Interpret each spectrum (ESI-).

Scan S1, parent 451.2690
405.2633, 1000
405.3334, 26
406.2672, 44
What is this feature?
The ion is C25H39O7-. RT 4.2 min. Collision energy 30.

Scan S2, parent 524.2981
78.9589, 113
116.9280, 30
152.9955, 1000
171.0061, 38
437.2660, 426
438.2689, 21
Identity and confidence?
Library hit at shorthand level: LPS 18:0 | C24H48NO9P | [M-H]-. RT 4.2 min. Collision energy 30.

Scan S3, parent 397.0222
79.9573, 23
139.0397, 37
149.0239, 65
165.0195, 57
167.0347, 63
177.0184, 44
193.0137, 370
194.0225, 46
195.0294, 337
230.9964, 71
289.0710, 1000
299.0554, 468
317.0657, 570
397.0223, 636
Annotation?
Likely formula C16H14O10S ([M-H]-, ion C16H13O10S-). RT 4.3 min. Collision energy 30.

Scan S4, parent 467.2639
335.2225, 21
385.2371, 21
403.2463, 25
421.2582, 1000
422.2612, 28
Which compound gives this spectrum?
The ion is C25H39O8-. Class: Steroids and steroid derivatives. RT 4.3 min. Collision energy 30.

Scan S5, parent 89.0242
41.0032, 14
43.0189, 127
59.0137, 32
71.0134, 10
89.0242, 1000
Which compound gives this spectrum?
The ion is C3H5O3-. RT 4.3 min. Collision energy 30.

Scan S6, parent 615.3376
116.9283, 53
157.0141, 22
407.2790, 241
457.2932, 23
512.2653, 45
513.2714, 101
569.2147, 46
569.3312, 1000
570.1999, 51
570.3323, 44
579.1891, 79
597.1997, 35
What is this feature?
The ion is C31H51O12-. RT 4.3 min. Collision energy 30.

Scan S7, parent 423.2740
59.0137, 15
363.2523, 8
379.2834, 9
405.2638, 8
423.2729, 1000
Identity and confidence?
The ion is C24H39O6-. RT 4.3 min. Collision energy 30.

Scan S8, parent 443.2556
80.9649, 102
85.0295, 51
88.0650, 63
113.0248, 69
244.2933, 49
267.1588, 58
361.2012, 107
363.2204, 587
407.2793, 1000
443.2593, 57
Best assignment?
cholic acid, CC(CCC(=O)O)C1CCC2C3C(O)CC4CC(O)CCC4(C)C3CC(O)C12C or a close isomer (C24H40O5, [M+Cl]-). RT 4.3 min. Collision energy 30.
Chance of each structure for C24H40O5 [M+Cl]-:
  cholic acid, CC(CCC(=O)O)C1CCC2C3C(O)CC4CC(O)CCC4(C)C3CC(O)C12C: 11%
  other: 89%

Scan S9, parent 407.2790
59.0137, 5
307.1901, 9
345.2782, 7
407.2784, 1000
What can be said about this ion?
Main product ions: 345.2782 C23H37O2-, 307.1901 C18H27O4-, 59.0137 C2H3O2-. The ion is C24H39O5-. Possibly formed in the source. RT 4.3 min. Collision energy 30.

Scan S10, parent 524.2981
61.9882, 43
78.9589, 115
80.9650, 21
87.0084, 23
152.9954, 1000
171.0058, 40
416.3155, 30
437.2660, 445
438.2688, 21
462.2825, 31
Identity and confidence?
Fragment formulas: 437.2660 C21H42O7P-, 171.0058 C3H8O6P-, 152.9954 C3H6O5P-, 78.9589 O3P-. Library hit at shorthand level: LPS 18:0 | C24H48NO9P | [M-H]-. RT 4.3 min. Collision energy 30.

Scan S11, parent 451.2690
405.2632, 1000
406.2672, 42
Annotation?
The ion is C25H39O7-. Class: Steroids and steroid derivatives. RT 4.3 min. Collision energy 30.

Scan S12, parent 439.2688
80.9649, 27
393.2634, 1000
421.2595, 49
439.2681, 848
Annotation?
Tentative composition C24H39O7-. Class: Steroids and steroid derivatives. RT 4.3 min. Collision energy 30.

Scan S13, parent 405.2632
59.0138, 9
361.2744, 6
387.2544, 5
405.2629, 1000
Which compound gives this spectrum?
Likely formula C24H38O5 ([M-H]-, ion C24H37O5-). RT 4.3 min. Collision energy 30.
Chance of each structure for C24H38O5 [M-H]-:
  3-Dehydrocholic acid, CC(CCC(=O)O)C1CCC2C3C(O)CC4CC(=O)CCC4(C)C3CC(O)C12C: 11%
  C=CCCC=CC=CCCCCCCC1CCC(C2CCC(CC(=O)O)OO2)O1: 7%
  CC12CCC(O)CC1CCC1C2CCC2(C)C(C(CCC(=O)O)C(=O)O)CCC12 (in silico): 5%
  CC(CCC(=O)O)C1CCC2C3C(O)CC4CC(O)CCC4(C)C3C(=O)CC12C: 3%
  other: 74%

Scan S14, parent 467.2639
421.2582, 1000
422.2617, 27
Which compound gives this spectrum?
The ion is C25H39O8-. RT 4.4 min. Collision energy 30.

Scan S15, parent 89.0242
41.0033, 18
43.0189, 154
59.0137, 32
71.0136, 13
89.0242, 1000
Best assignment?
The ion is C3H5O3-. RT 4.4 min. Collision energy 30.

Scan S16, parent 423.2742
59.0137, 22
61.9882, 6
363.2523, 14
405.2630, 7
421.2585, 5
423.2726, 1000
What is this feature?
Main product ions: 363.2523 C22H35O4-, 59.0137 C2H3O2-. The ion is C24H39O6-. RT 4.4 min. Collision energy 30.

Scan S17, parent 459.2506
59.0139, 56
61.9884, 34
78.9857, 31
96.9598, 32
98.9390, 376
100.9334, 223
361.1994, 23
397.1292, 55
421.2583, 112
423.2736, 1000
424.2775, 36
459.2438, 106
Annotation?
Likely formula C24H40O6 ([M+Cl]-, ion C24H40ClO6-). Another ion of the same compound would help confirm this. RT 4.4 min. Collision energy 30.

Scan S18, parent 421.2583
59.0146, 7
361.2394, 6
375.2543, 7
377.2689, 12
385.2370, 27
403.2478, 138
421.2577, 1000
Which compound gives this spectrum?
The ion is C24H37O6-. RT 4.4 min. Collision energy 30.

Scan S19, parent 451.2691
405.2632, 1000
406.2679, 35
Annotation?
The ion is C25H39O7-. RT 4.4 min. Collision energy 30.

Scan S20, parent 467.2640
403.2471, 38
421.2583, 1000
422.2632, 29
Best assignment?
The ion is C25H39O8-. RT 4.4 min. Collision energy 30.

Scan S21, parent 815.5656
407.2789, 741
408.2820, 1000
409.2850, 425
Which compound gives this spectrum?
The ion is C48H79O10-. Class: Steroids and steroid derivatives. RT 4.4 min. Collision energy 30.

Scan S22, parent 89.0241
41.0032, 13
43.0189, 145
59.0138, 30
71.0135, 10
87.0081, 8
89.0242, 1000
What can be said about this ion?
The ion is C3H5O3-. RT 4.4 min. Collision energy 30.

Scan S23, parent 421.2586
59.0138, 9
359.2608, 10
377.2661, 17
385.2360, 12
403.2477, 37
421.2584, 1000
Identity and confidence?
Fragments: 403.2477 C24H35O5-, 59.0138 C2H3O2-. The ion is C24H37O6-. RT 4.5 min. Collision energy 30.

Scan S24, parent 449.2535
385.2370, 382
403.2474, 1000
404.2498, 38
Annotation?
The ion is C25H37O7-. RT 4.5 min. Collision energy 30.

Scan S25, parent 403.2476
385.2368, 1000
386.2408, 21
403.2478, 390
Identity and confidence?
Likely formula C24H36O5 ([M-H]-, ion C24H35O5-). RT 4.5 min. Collision energy 30.

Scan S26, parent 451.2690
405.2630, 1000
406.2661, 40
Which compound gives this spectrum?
The ion is C25H39O7-. RT 4.5 min. Collision energy 30.

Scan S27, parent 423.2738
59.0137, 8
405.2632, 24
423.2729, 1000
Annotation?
The ion is C24H39O6-. RT 4.5 min. Collision energy 30.

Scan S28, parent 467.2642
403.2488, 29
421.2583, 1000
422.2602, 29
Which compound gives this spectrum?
The ion is C25H39O8-. Class: Steroids and steroid derivatives. RT 4.5 min. Collision energy 30.

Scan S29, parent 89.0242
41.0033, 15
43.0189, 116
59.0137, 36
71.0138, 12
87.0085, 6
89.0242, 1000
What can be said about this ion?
Peaks explained: 59.0137 C2H3O2-, 43.0189 C2H3O-, 41.0033 C2HO-. The ion is C3H5O3-. Possibly formed in the source. RT 4.5 min. Collision energy 30.

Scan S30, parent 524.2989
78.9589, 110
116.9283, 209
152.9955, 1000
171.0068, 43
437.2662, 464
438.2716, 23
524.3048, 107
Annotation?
Fragment formulas: 437.2662 C21H42O7P-, 152.9955 C3H6O5P-, 78.9589 O3P-. [M-H]- of LPS 18:0, C24H48NO9P; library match, given at the level the spectrum supports. The spectrum gives chain length, not branching or attachment site. RT 4.5 min. Collision energy 30.

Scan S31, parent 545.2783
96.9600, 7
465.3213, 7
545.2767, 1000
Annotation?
The ion is C27H45O9S-. RT 4.5 min. Collision energy 30.

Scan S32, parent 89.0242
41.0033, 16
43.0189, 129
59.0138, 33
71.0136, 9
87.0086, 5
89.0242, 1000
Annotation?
The ion is C3H5O3-. RT 4.6 min. Collision energy 30.

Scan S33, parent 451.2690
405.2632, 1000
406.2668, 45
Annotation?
The ion is C25H39O7-. Class: Steroids and steroid derivatives. RT 4.6 min. Collision energy 30.

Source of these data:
Organism or sample type: Mus musculus
MS platform: Thermo Orbitrap Exploris 120
Study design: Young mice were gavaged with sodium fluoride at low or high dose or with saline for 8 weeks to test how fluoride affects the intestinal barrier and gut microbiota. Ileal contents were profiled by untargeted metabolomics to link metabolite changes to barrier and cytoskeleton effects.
Dose: 12 mg/kg
Time: 8 weeks
Extract: 80% methanol-water
Material: ileal contents
Treatment: sodium fluoride (gavage)
Strain: C57BL/6J
Project: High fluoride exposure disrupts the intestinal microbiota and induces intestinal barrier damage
